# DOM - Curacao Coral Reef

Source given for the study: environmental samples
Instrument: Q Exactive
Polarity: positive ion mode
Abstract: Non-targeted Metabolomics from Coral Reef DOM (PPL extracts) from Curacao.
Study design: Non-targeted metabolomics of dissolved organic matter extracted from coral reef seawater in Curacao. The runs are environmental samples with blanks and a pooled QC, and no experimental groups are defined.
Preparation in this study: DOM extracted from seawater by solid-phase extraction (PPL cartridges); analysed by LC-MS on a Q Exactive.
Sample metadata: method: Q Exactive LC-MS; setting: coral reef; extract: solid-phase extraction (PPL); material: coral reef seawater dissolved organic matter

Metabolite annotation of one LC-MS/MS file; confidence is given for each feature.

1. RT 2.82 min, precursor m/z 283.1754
75.0443 100 C3H7O2+
91.0390 6 C3H7O3+ (loss of C9H20O4)
97.0649 17 C6H9O+ (loss of C6H18O6)
99.0805 11 C6H11O+ (loss of C6H16O6)
113.0598 12 C6H9O2+ (loss of C6H18O5)
115.0754 31 C6H11O2+ (loss of C6H16O5)
117.0910 6 C6H13O2+ (loss of C6H14O5)
133.0860 61 C6H13O3+ (loss of C6H14O4)
173.1174 12 C9H17O3+ (loss of C3H10O4)
191.1278 11 C9H19O4+ (loss of C3H8O3)
283.1751 25 C12H27O7+ precursor
ID: Ion C12H27O7+, likely [M+H]+ of C12H26O7; structure open. (p = 0.99)

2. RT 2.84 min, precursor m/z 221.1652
105.0699 9 C8H9+ (loss of C5H12N2O)
133.0649 6 C9H9O+ (loss of C4H12N2)
135.0806 4 C9H11O+ (loss of C4H10N2)
151.0755 9
163.1119 22 C11H15O+ (loss of C2H6N2)
178.1228 100 C11H16NO+ (loss of C2H5N)
221.1660 18 C13H21N2O+ precursor
ID: The ion is C13H21N2O+. (p = 0.94)

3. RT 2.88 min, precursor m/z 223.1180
87.0443 8 C4H7O2+ (loss of C5H12O4)
89.0598 8 C4H9O2+ (loss of C5H10O4)
117.0547 100 C5H9O3+ (loss of C4H10O3)
149.0235 10
205.1024 6
205.1341 9
206.0274 4
ID: Ion C9H19O6+, likely [M+H]+ of C9H18O6; structure open. (p = 0.99)

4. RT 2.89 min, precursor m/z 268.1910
89.0598 5
101.0598 100 C5H9O2+ (loss of C10H17NO)
145.0860 13 C7H13O3+ (loss of C8H13N)
224.1645 7 C13H22NO2+ (loss of C2H4O)
233.1384 7
250.1058 6
250.1804 14 C15H24NO2+ (loss of H2O)
268.1909 90 C15H26NO3+ precursor
ID: The ion is C15H26NO3+. (p = 0.99)

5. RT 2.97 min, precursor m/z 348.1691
117.0911 43 C6H13O2+
120.9954 20 C3H5O3S+
139.0060 100 C3H7O4S+
157.0166 21 C3H9O5S+ (loss of C9H21NO3)
175.1329 7 C9H19O3+ (loss of C3H11NO5S)
197.0478 34
215.0584 8 C6H15O6S+ (loss of C6H15NO2)
255.0898 9 C9H19O6S+ (loss of C3H11NO2)
331.1422 20 C12H27O8S+ (loss of NH3)
ID: Ion C12H30NO8S+, likely [M+NH4]+ of C12H26O8S; structure open. (p = 0.94).
Chance of each structure for C12H26O8S [M+NH4]+: CC(O)COC(C)COC(C)COCC(O)CS(=O)(=O)O (in silico) (0.05) | CC(CO)OCC(C)OCC(C)OCC(O)CS(=O)(=O)O (in silico) (0.05) | something else (0.90)

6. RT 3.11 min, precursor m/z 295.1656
102.0914 7 C5H12NO+ (loss of C10H11NO3)
103.0947 4
120.0808 6 C8H10N+ (loss of C7H13NO4)
161.1074 27 C10H13N2+ (loss of C5H10O4)
166.0862 3 C9H12NO2+ (loss of C6H11NO2)
277.1191 2
277.1554 1 C15H21N2O3+ (loss of H2O)
277.2206 1
295.1655 100 C15H23N2O4+ precursor
ID: The ion is C15H23N2O4+. (p = 0.95)

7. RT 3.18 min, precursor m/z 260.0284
168.9649 4 C7H6Br+ (loss of C3H9NO2)
196.9596 20 C8H6BrO+ (loss of C2H9NO)
214.9703 13 C8H8BrO2+ (loss of C2H7N)
242.0176 100 C10H13BrNO+ (loss of H2O)
260.0297 7 C10H15BrNO2+ precursor
ID: Ion C10H15BrNO2+, likely [M+H]+ of C10H14BrNO2; structure open. (p = 1.00).
Chance of each structure for C10H14BrNO2 [M+H]+: CN(C)Cc1cc(Br)cc(CO)c1O (in silico) (0.14) | something else (0.86)

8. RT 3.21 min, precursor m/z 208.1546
97.0648 26 C6H9O+ (loss of C3H13NO3)
115.0753 100 C6H11O2+ (loss of C3H11NO2)
117.0909 10 C6H13O2+ (loss of C3H9NO2)
191.1277 7 C9H19O4+ (loss of NH3)
ID: The ion is C9H22NO4+. (p = 1.00)

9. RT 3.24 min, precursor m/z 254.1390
87.0442 100 C4H7O2+ (loss of C9H13NO2)
89.0599 6 C4H9O2+ (loss of C9H11NO2)
179.0703 71 C10H11O3+ (loss of C3H9NO)
209.0810 55 C11H13O4+ (loss of C2H7N)
236.0925 6
236.1271 6
254.1395 33 C13H20NO4+ precursor
ID: The ion is C13H20NO4+. (p = 0.94)

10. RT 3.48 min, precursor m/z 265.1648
75.0444 41 C3H7O2+ (loss of C9H18O4)
87.0442 6 C4H7O2+ (loss of C8H18O4)
97.0649 37 C6H9O+ (loss of C6H16O5)
101.0598 7 C5H9O2+ (loss of C7H16O4)
110.0713 5
113.0598 13 C6H9O2+ (loss of C6H16O4)
115.0755 100 C6H11O2+ (loss of C6H14O4)
117.0911 11 C6H13O2+ (loss of C6H12O4)
129.0547 10 C6H9O3+ (loss of C6H16O3)
131.0703 12 C6H11O3+ (loss of C6H14O3)
133.0860 15 C6H13O3+ (loss of C6H12O3)
149.0810 10 C6H13O4+ (loss of C6H12O2)
189.1127 5 C9H17O4+ (loss of C3H8O2)
247.1446 6
ID: The ion is C12H25O6+. (p = 1.00)

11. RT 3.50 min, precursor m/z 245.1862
85.0398 5 C3H5N2O+ (loss of C9H20O2)
86.0966 100 C5H12N+ (loss of C7H13NO3)
ID: Ion C12H25N2O3+, likely [M+H]+ of C12H24N2O3; structure open. (p = 0.98)

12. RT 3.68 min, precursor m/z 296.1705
87.0442 9 C4H7O2+
89.0598 14 C4H9O2+
95.0160 8
97.0649 20 C6H9O+ (loss of C6H17NO6)
101.0598 32 C5H9O2+ (loss of C7H17NO5)
103.0391 42 C4H7O3+ (loss of C8H19NO4)
115.0754 100 C6H11O2+ (loss of C6H15NO5)
131.0703 7 C6H11O3+ (loss of C6H15NO4)
133.0862 6 C6H13O3+ (loss of C6H13NO4)
147.0652 8 C6H11O4+ (loss of C6H15NO3)
175.0969 4 C8H15O4+ (loss of C4H11NO3)
177.1124 5 C8H17O4+ (loss of C4H9NO3)
189.0943 4
190.0972 9
278.1031 10
278.1401 13
279.1445 12 C12H23O7+ (loss of NH3)
ID: Ion C12H26NO7+, likely [M+NH4]+ of C12H22O7; structure open. (p = 0.96).
Chance of each structure for C12H22O7 [M+NH4]+: C=COCCOCCOCCOCCOCC(=O)O (0.14) | 1,4,7,10,13,16-hexaoxacyclooctadecan-2-one, O=C1COCCOCCOCCOCCOCCO1 (0.08) | something else (0.78)
